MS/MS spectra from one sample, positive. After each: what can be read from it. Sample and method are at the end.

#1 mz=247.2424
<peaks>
247.244 ... 10000 precursor
191.178 ... 1555 C14H23+ (C4H8 lost)
177.164 ... 1093 C13H21+ (C5H10 lost)
135.117 ... 1050 C10H15+
81.069 ... 784 C6H9+
95.085 ... 756 C7H11+
165.167 ... 728
93.070 ... 672 C7H9+
190.970 ... 574
163.148 ... 560 C12H19+ (C6H12 lost)
83.085 ... 532 C6H11+
91.059 ... 518
152.152 ... 504
151.148 ... 462 C11H19+ (C7H12 lost)
164.154 ... 434
180.017 ... 406
80.058 ... 364
231.109 ... 364
77.039 ... 336 C6H5+
107.088 ... 336
121.097 ... 336
123.112 ... 322
</peaks>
The ion is C18H31+. Observed at 6.3 min.

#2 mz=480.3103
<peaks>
339.291 ... 10000 C21H39O3+
480.313 ... 5322 precursor
477.277 ... 3384
340.290 ... 1918
434.232 ... 1875
337.274 ... 1573 C21H37O3+
136.003 ... 1035
308.278 ... 948
462.297 ... 905 C23H45NO6P+ (H2O lost)
195.008 ... 862
435.231 ... 819
448.021 ... 776
476.205 ... 776
400.134 ... 754
216.034 ... 733
462.201 ... 690
84.089 ... 668
478.289 ... 668
388.124 ... 646
417.256 ... 646
446.278 ... 646
198.055 ... 625
</peaks>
Fragments are those of a lysophosphatidylethanolamine. Mass fits LPE 18:1, C23H46NO7P, as [M+H]+. Observed at 6.1 min.

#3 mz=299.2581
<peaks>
263.237 ... 10000 C18H31O+ (2 H2O lost)
245.228 ... 5454 C18H29+ (3 H2O lost)
97.102 ... 4307 C7H13+
111.117 ... 3855 C8H15+
163.146 ... 2410
151.114 ... 2379
125.130 ... 2319
165.160 ... 2319
189.166 ... 2139
161.129 ... 1898
165.125 ... 1898
299.257 ... 1868 precursor
281.253 ... 1777
175.148 ... 1747
83.086 ... 1716 C6H11+
141.126 ... 1626
193.160 ... 1536
162.135 ... 1506
179.178 ... 1506 C13H23+
127.075 ... 1326 C7H11O2+
149.129 ... 1326
189.141 ... 1326
</peaks>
The ion is C18H35O3+. Observed at 4.9 min.

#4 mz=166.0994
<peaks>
166.098 ... 10000 precursor
124.086 ... 5117 C6H10N3+ (C2H2O lost)
125.070 ... 481 C6H9N2O+ (C2H3N lost)
125.092 ... 389
138.062 ... 368
151.085 ... 338
126.020 ... 307
84.055 ... 297 C3H6N3+ (C5H6O lost)
109.074 ... 287
150.066 ... 287 C7H8N3O+ (CH4 lost)
120.964 ... 266
148.086 ... 235
</peaks>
Ion C8H12N3O+, likely [M+H]+ of C8H11N3O; structure open. Likely class: Organonitrogen compounds. Observed at 9.4 min.
Ranked candidates for C8H11N3O [M+H]+: N-(4,6-dimethylpyrimidin-2-yl)acetamide, CC(=O)Nc1nc(C)cc(C)n1, p=0.05 | N-(2,5-dimethylpyrimidin-4-yl)acetamide, CC(=O)Nc1nc(C)ncc1C (in silico), p=0.05 | none of these, p=0.90

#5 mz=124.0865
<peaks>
124.087 ... 10000 precursor
107.059 ... 221 C6H7N2+ (NH3 lost)
83.059 ... 123 C4H7N2+ (C2H3N lost)
115.965 ... 87
</peaks>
The ion is C6H10N3+. Observed at 7.9 min.

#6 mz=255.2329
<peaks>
219.212 ... 10000 C16H27+ (2 H2O lost)
237.222 ... 7002 C16H29O+ (H2O lost)
139.113 ... 3208 C9H15O+
111.081 ... 3037 C7H11O+
135.118 ... 3020
85.101 ... 2905 C6H13+
153.126 ... 2717
95.085 ... 2546 C7H11+
181.158 ... 2529 C12H21O+ (C4H10O lost)
149.133 ... 1830
185.155 ... 1642 C11H21O2+ (C5H10 lost)
137.136 ... 1566
220.220 ... 1566
163.146 ... 1490
97.064 ... 1453 C6H9O+
81.072 ... 1377
83.085 ... 1359 C6H11+
125.095 ... 1339 C8H13O+
195.175 ... 1321 C13H23O+ (C3H8O lost)
255.233 ... 1321 precursor
121.102 ... 1265 C9H13+
111.118 ... 1113 C8H15+
</peaks>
The ion is C16H31O2+. Observed at 5.7 min.

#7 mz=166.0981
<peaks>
124.088 ... 10000 C6H10N3+ (C2H2O lost)
166.097 ... 8672 precursor
125.076 ... 1224
83.059 ... 860 C4H7N2+ (C4H5NO lost)
148.086 ... 802 C8H10N3+ (H2O lost)
126.128 ... 408
</peaks>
Ion C8H12N3O+, likely [M+H]+ of C8H11N3O; structure open. Likely class: Organonitrogen compounds. Observed at 8.9 min.
Ranked candidates for C8H11N3O [M+H]+: N-(4,6-dimethylpyrimidin-2-yl)acetamide, CC(=O)Nc1nc(C)cc(C)n1, p=0.05 | N-(2,5-dimethylpyrimidin-4-yl)acetamide, CC(=O)Nc1nc(C)ncc1C (in silico), p=0.05 | none of these, p=0.90

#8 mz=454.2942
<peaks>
313.276 ... 10000 C19H37O3+
454.292 ... 3579 precursor
314.277 ... 2384
436.284 ... 1130 C21H43NO6P+ (H2O lost)
393.242 ... 1025 C19H38O6P+ (C2H7NO lost)
282.279 ... 776 C18H36NO+
155.008 ... 405
</peaks>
Fragments are those of a lysophosphatidylethanolamine. Mass fits LPE 16:0, C21H44NO7P, as [M+H]+. The spectrum gives chain length, not branching or attachment site. Observed at 5.9 min.

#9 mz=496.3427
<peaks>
496.344 ... 10000 precursor
184.072 ... 7144 C5H15NO4P+
104.108 ... 2252 C5H14NO+
125.002 ... 1307
451.273 ... 1223
166.057 ... 739
433.268 ... 739 C22H42O6P+ (C2H9NO lost)
415.256 ... 629
452.268 ... 617
434.268 ... 557 C21H41NO6P+ (C3H10O lost)
186.072 ... 508
351.261 ... 472
147.046 ... 460
313.269 ... 460
377.042 ... 436
398.902 ... 436
429.421 ... 399
457.264 ... 399
207.130 ... 375
399.290 ... 363
416.250 ... 363
258.114 ... 351
</peaks>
[M+H]+ of LPC 16:0, C24H50NO7P (rule-based lipid annotation). Observed at 6.1 min.

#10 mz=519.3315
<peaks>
483.313 ... 10000 C30H43O5+ (2 H2O lost)
484.318 ... 3625
465.301 ... 2512 C30H41O4+ (3 H2O lost)
173.127 ... 2275
263.120 ... 2117
217.123 ... 1852 C14H17O2+
189.127 ... 1693 C13H17O+
501.318 ... 1482 C30H45O6+ (H2O lost)
425.276 ... 1428
422.311 ... 1323
121.103 ... 1296
109.103 ... 1270
416.091 ... 1217
467.306 ... 1190
502.325 ... 1164
261.146 ... 1138
466.288 ... 1138
183.114 ... 1111
260.212 ... 1111
265.136 ... 1058
344.956 ... 1058
253.152 ... 1005
</peaks>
The ion is C30H47O7+. Observed at 3.8 min.

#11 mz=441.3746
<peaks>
441.375 ... 10000 precursor
423.364 ... 6719 C30H47O+ (H2O lost)
424.368 ... 2495
203.180 ... 2200 C15H23+
215.181 ... 2164 C16H23+
247.207 ... 2090 C17H27O+
177.163 ... 2087 C13H21+
233.191 ... 1978 C16H25O+
163.149 ... 1962 C12H19+
221.191 ... 1942 C15H25O+
207.175 ... 1781
149.133 ... 1624 C11H17+
161.133 ... 1328 C12H17+
201.165 ... 1238 C15H21+
175.148 ... 1212 C13H19+
135.116 ... 1144 C10H15+
121.102 ... 1135 C9H13+
191.180 ... 1100 C14H23+
95.087 ... 1035
109.101 ... 1019 C8H13+
219.175 ... 1013 C15H23O+
195.174 ... 1003
</peaks>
C30H48O2, [M+H]+: Soyaspongenol C or an isomer (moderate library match). C12CCC3(C)C(CC=C4C5CC(C)(C)C=CC5(C)CCC43C)C1(C)CCC(O)C2(C)CO. (Lipids and lipid-like molecules > Prenol lipids). Observed at 6.5 min.

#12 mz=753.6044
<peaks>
359.295 ... 10000 C24H39O2+
360.301 ... 3496
341.289 ... 1092
195.138 ... 1002 C12H19O2+
135.117 ... 601 C10H15+
323.272 ... 501 C24H35+
737.599 ... 481
249.185 ... 451 C16H25O2+
718.596 ... 451
177.130 ... 421
753.605 ... 411 precursor
</peaks>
The ion is C48H81O6+. Observed at 6.2 min.

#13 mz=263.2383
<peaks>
263.239 ... 10000 precursor
245.227 ... 3459 C18H29+ (H2O lost)
165.164 ... 1818 C12H21+ (C6H10O lost)
123.117 ... 1730 C9H15+
121.100 ... 1671 C9H13+
147.116 ... 1378 C11H15+
81.068 ... 1144
237.149 ... 1056
109.102 ... 997 C8H13+
134.102 ... 850
179.145 ... 850
189.104 ... 850
83.053 ... 821
206.121 ... 792
141.123 ... 762
133.096 ... 733
135.120 ... 733
199.103 ... 733
175.148 ... 704 C13H19+ (C5H12O lost)
179.178 ... 674 C13H23+ (C5H8O lost)
207.020 ... 616
246.224 ... 587
</peaks>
The ion is C18H31O+. Observed at 7.1 min.

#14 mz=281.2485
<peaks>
141.128 ... 10000 C9H17O+
281.247 ... 5103 precursor
245.224 ... 4597
81.070 ... 3611 C6H9+
97.102 ... 3462 C7H13+
107.083 ... 3105
147.117 ... 2478 C11H15+
149.141 ... 2448
253.257 ... 2418
111.085 ... 2090
263.236 ... 2090 C18H31O+ (H2O lost)
111.116 ... 1940 C8H15+
123.115 ... 1791
95.085 ... 1702 C7H11+
125.097 ... 1642 C8H13O+
79.055 ... 1433 C6H7+
135.118 ... 1403
115.119 ... 1373
165.123 ... 1343
179.111 ... 1284
109.101 ... 1254 C8H13+
187.142 ... 1164
</peaks>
The ion is C18H33O2+. Observed at 6.5 min.

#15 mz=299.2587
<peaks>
263.238 ... 10000 C18H31O+ (2 H2O lost)
97.100 ... 8193
245.225 ... 7563 C18H29+ (3 H2O lost)
111.117 ... 7485 C8H15+
83.085 ... 6558 C6H11+
109.102 ... 5225 C8H13+
125.133 ... 3442 C9H17+
179.142 ... 3115
139.147 ... 2864 C10H19+
135.116 ... 2815 C10H15+
137.134 ... 2739
151.111 ... 2712 C10H15O+
95.085 ... 2612 C7H11+
147.118 ... 2512 C11H15+
281.253 ... 2412
179.186 ... 2386
153.122 ... 2362
189.166 ... 2286
149.135 ... 2236
193.156 ... 2186
123.117 ... 2161 C9H15+
207.175 ... 1985
</peaks>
The ion is C18H35O3+. Observed at 5.9 min.

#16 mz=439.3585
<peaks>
439.359 ... 10000 precursor
191.181 ... 8696 C14H23+
203.181 ... 5127 C15H23+
205.197 ... 4985 C15H25+
249.182 ... 3145
163.147 ... 2351 C12H19+
189.164 ... 2096 C14H21+
85.099 ... 1813
133.099 ... 1558
250.191 ... 1304
262.183 ... 1304
119.090 ... 1274
161.133 ... 1161 C12H17+
175.148 ... 1161 C13H19+
201.166 ... 1161
95.083 ... 1133
142.011 ... 1105
149.132 ... 1048 C11H17+
282.184 ... 1048
282.285 ... 1048
284.296 ... 991
283.244 ... 935 C21H31+
</peaks>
The ion is C30H47O2+. Likely class: Prenol lipids. Observed at 7.0 min.
Ranked candidates for C30H48O3 [M+H-H2O]+: Maprounic acid b805169k075, CC1CCC2(C)CCC3(C)C(=CCC4C5(C)CCC(O)C(C)(C)C5CCC43C)C2C1C(=O)O, p=0.05 | Dulcioic acid, CC1C(C(=O)O)CCC2(C)CCC3(C)C(=CCC4C5(C)CCC(O)C(C)(C)C5CCC43C)C12, p=0.04 | Ursolic acid (Malol), CC1CC(C(=O)O)C2CCC3(C)C(=CCC4C5(C)CCC(O)C(C)(C)C5CCC43C)C2C1C, p=0.04 | none of these, p=0.87

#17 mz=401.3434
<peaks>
383.333 ... 10000 C27H43O+ (H2O lost)
365.325 ... 2825
384.334 ... 2365
135.118 ... 1636 C10H15+
127.114 ... 1162
147.114 ... 1068
401.342 ... 1068 precursor
399.311 ... 973
255.215 ... 905
149.131 ... 892
189.163 ... 811 C14H21+
175.145 ... 784
241.199 ... 676
220.839 ... 635
165.068 ... 622
254.201 ... 622
150.134 ... 568
163.152 ... 568
217.195 ... 568 C16H25+
243.211 ... 568 C18H27+
203.177 ... 554
113.929 ... 540
</peaks>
Ion C27H45O2+, likely [M+H]+ of C27H44O2; structure open. Observed at 5.3 min.
Ranked candidates: alfacalcidol, C=C1C(=CC=C2CCCC3(C)C2CCC3C(C)CCCC(C)C)CC(O)CC1O as [M+H]+, p=0.33 | cholesta-5,7-dien-3beta,25-diol, CC(CCCC(C)(C)O)C1CCC2C3=CC=C4CC(O)CCC4(C)C3CCC21C as [M+H]+, p=0.12 | 7alpha,25-dihydroxycholesterol, CC(CCCC(C)(C)O)C1CCC2C3C(O)C=C4CC(O)CCC4(C)C3CCC12C as [M+H-H2O]+, p=0.06 | 3beta-hydroxy-5-cholesten-26-al, CC(C=O)CCCC(C)C1CCC2C3CC=C4CC(O)CCC4(C)C3CCC12C as [M+H]+, p=0.06 | 25-epoxycholesterol, CC(CCC1OC1(C)C)C1CCC2C3CC=C4CC(O)CCC4(C)C3CCC12C as [M+H]+, p=0.05 | none of these, p=0.38

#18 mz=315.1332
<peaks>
149.059 ... 10000 C9H9O2+
274.046 ... 1108
287.138 ... 1084 C16H19N2O3+ (CO lost)
315.132 ... 985 precursor
88.040 ... 961 C3H6NO2+
227.112 ... 788
242.921 ... 764
237.021 ... 739
255.939 ... 714
125.085 ... 690
297.130 ... 665
274.962 ... 640
168.035 ... 616
308.966 ... 616
158.931 ... 591
282.084 ... 591
81.070 ... 566 C6H9+
150.064 ... 566
181.076 ... 566 C12H9N2+
213.099 ... 566
255.110 ... 542
302.049 ... 542
</peaks>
Ion C17H19N2O4+, likely [M+H]+ of C17H18N2O4; structure open. Observed at 3.8 min.

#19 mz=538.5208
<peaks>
264.270 ... 10000 C18H34N+
520.509 ... 7139 C34H66NO2+ (H2O lost)
521.511 ... 3518
265.273 ... 2059
282.278 ... 1582 C18H36NO+
502.483 ... 714
252.269 ... 614 C17H34N+
200.951 ... 533
490.497 ... 509 C33H64NO+ (CH4O2 lost)
503.508 ... 453
522.521 ... 447
</peaks>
Lipid: Cer 18:1;O2/16:0 (C34H67NO3, [M+H]+). Observed at 9.8 min.

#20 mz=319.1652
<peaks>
166.086 ... 10000 C9H12NO2+
194.082 ... 7573 C10H12NO3+
148.075 ... 6675 C9H10NO+
301.155 ... 4866 C17H21N2O3+ (H2O lost)
319.163 ... 4224 precursor
167.087 ... 1948
273.159 ... 1750 C16H21N2O2+ (CH2O2 lost)
291.171 ... 1517 C16H23N2O3+ (CO lost)
302.168 ... 1155
149.078 ... 712
166.058 ... 688
289.155 ... 641 C16H21N2O3+ (CH2O lost)
134.060 ... 630 C8H8NO+
126.093 ... 583
135.065 ... 537 C5H11O4+
136.072 ... 490
202.088 ... 490
148.049 ... 443
152.073 ... 432
169.102 ... 432 C13H13+
273.077 ... 432
132.079 ... 420
</peaks>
Ion C17H23N2O4+, likely [M+H]+ of C17H22N2O4; structure open. Observed at 3.2 min.

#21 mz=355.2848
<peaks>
263.239 ... 10000 C18H31O+ (C3H8O3 lost)
355.282 ... 8477 precursor
245.228 ... 4846 C18H29+
337.278 ... 3062
161.133 ... 1515 C12H17+
95.086 ... 1042 C7H11+
151.151 ... 1016
83.086 ... 918 C6H11+
123.118 ... 911
338.280 ... 905
149.131 ... 892
264.241 ... 853
179.181 ... 806
246.230 ... 754
141.128 ... 708 C9H17O+
163.145 ... 636
109.103 ... 610
155.139 ... 564
81.070 ... 511 C6H9+
175.146 ... 453
121.099 ... 446
133.103 ... 420
</peaks>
Ion C21H39O4+, likely [M+H]+ of C21H38O4; structure open. Likely class: Fatty Acyls. Observed at 6.7 min.

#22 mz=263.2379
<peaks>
263.238 ... 10000 precursor
245.227 ... 2042 C18H29+ (H2O lost)
123.118 ... 1406 C9H15+
81.070 ... 1261 C6H9+
175.152 ... 1188
109.100 ... 1125 C8H13+
95.087 ... 989 C7H11+
133.101 ... 917 C10H13+
177.164 ... 865 C13H21+ (C5H10O lost)
149.136 ... 792
246.229 ... 583
83.085 ... 531 C6H11+
163.147 ... 531 C12H19+
181.159 ... 458 C12H21O+ (C6H10 lost)
121.096 ... 448
165.163 ... 448 C12H21+ (C6H10O lost)
155.149 ... 406
110.103 ... 385
91.055 ... 375 C7H7+
137.132 ... 365 C10H17+
147.123 ... 354
112.086 ... 344
</peaks>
The ion is C18H31O+. Likely class: Fatty Acyls. Observed at 5.9 min.

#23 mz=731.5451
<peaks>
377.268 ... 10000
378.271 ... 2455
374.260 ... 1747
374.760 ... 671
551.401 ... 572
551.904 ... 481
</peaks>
The ion is C42H76NaO8+. Observed at 6.7 min.

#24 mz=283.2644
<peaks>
265.254 ... 10000 C18H33O+ (H2O lost)
247.243 ... 8647 C18H31+ (2 H2O lost)
139.112 ... 3369 C9H15O+
135.117 ... 3296 C10H15+
149.133 ... 3013 C11H17+
83.085 ... 2959 C6H11+
85.101 ... 2920 C6H13+
97.101 ... 2871 C7H13+
121.101 ... 2825 C9H13+
153.128 ... 2793 C10H17O+
167.144 ... 2620 C11H19O+
163.148 ... 2612
125.096 ... 2239 C8H13O+
283.264 ... 2162 precursor
181.159 ... 2109 C12H21O+
95.085 ... 1963 C7H11+
81.069 ... 1957 C6H9+
177.164 ... 1937
248.246 ... 1887
111.080 ... 1776 C7H11O+
266.256 ... 1759
111.117 ... 1748 C8H15+
</peaks>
The ion is C18H35O2+. Observed at 6.3 min.

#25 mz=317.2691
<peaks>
263.239 ... 10000 C18H31O+ (3 H2O lost)
245.226 ... 5371 C18H29+ (H8O4 lost)
83.085 ... 4136 C6H11+
97.101 ... 4016 C7H13+
111.116 ... 3992 C8H15+
299.261 ... 3838 C18H35O3+ (H2O lost)
281.248 ... 3206 C18H33O2+ (2 H2O lost)
125.132 ... 2815 C9H17+
109.102 ... 2108 C8H13+
264.243 ... 2102
179.145 ... 1987
95.085 ... 1907 C7H11+
149.132 ... 1705 C11H17+
151.112 ... 1654 C10H15O+
207.174 ... 1597
81.071 ... 1499 C6H9+
133.101 ... 1493 C10H13+
119.085 ... 1442 C9H11+
246.232 ... 1281
121.101 ... 1263 C9H13+
161.133 ... 1263 C12H17+
147.116 ... 1246 C11H15+
</peaks>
Ion C18H37O4+, likely [M+H]+ of C18H36O4; structure open. Likely class: Fatty Acyls. Observed at 4.9 min.

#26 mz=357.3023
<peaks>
265.254 ... 10000 C18H33O+ (C3H8O3 lost)
339.290 ... 5991 C21H39O3+ (H2O lost)
247.243 ... 4995 C18H31+
266.258 ... 3242
121.102 ... 2769 C9H13+
81.070 ... 1746 C6H9+
97.101 ... 1621 C7H13+
135.116 ... 1460 C10H15+
95.086 ... 1327 C7H11+
163.149 ... 1202 C12H19+
123.116 ... 1024 C9H15+
283.266 ... 900
149.133 ... 855 C11H17+
109.103 ... 784
357.298 ... 721 precursor
339.219 ... 632
125.133 ... 623 C9H17+
151.149 ... 605 C11H19+
83.088 ... 597
79.053 ... 588
110.106 ... 579
191.182 ... 561
</peaks>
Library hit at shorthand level: MG 18:1 | C21H40O4 | [M+H]+. Compound class: monoacylglycerol. Observed at 7.2 min.

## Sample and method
Source: Homo sapiens
Acquired on: impact
Run details: material: feces; time: day 24; method: C18 reverse phase, ESI positive, Maxis Impact HD; clinical group: healthy; extract: ethanol-water (9:1)
Project: Malawi Legume Study
Tags: Stool, metabolomics
Accession: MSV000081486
